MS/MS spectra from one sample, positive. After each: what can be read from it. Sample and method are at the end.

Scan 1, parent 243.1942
55.055 9 [C4H7+]; 67.055 14 [C5H7+]; 69.070 17 [C5H9+]; 71.049 5 [C4H7O+]; 81.070 50 [C6H9+]; 83.086 73 [C6H11+]; 85.065 5 [C5H9O+]; 93.070 10 [C7H9+]; 95.086 100 [C7H11+]; 97.101 52 [C7H13+]; 107.086 18 [C8H11+]; 109.101 83 [C8H13+]; 111.080 12 [C7H11O+]; 111.117 11 [C8H15+]; 115.111 5; 121.101 5 [C9H13+]; 123.116 45; 133.101 10 [C10H13+]; 147.116 5 [C11H15+ loss of C3H12O3]; 149.132 13 [C11H17+ loss of C3H10O3]; 161.132 5 [C12H17+ loss of C2H10O3]; 179.178 40; 189.163 42 [C14H21+ loss of 3 H2O]; 197.189 5; 207.174 5 [C14H23O+ loss of 2 H2O]; 243.194 51 [C14H27O3+ precursor]
Annotation: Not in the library, but it fragments like FA 18:2;O offset by -54.0470 = -C4H6. (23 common, 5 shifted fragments) Ion C14H27O3+, neutral C14H26O3. The link is tentative. Observed at 1068 s.

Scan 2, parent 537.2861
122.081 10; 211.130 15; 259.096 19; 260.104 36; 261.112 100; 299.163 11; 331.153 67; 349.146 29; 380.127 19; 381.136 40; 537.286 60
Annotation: Unassigned. Observed at 1066 s.

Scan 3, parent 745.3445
67.915 8; 69.070 4 [C5H9+]; 106.044 4; 192.995 5; 213.056 7 [C10H10FO4+]; 227.107 5; 263.036 32; 299.164 34; 313.019 16; 333.078 6; 347.130 8; 348.138 26; 349.145 46; 365.417 5; 383.059 6; 419.188 100 [C24H24FN4O2+]; 433.042 5; 467.155 20; 468.165 33 [C26H22N5O4+]; 469.170 97 [C23H25N4O7+]; 514.347 5; 534.656 4; 538.146 5 [C24H21FN7O7+]; 539.212 48; 588.185 17 [C28H25FN8O6+•]; 589.192 18 [C28H26FN8O6+]; 604.533 16; 745.338 5 [C38H46FN8O7+ precursor]
Annotation: Formula only (level 4): C38H45FN8O7, [M+H]+. Observed at 1082 s.

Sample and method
Organism: Roseibacterium elongatum
MS platform: Q Exactive Plus
Preparation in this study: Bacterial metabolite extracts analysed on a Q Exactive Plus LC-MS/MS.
This injection: setting: Wadden Sea isolate; material: bacterial metabolite extract
Study: microbeMASST submission MPI Bremen
Accession: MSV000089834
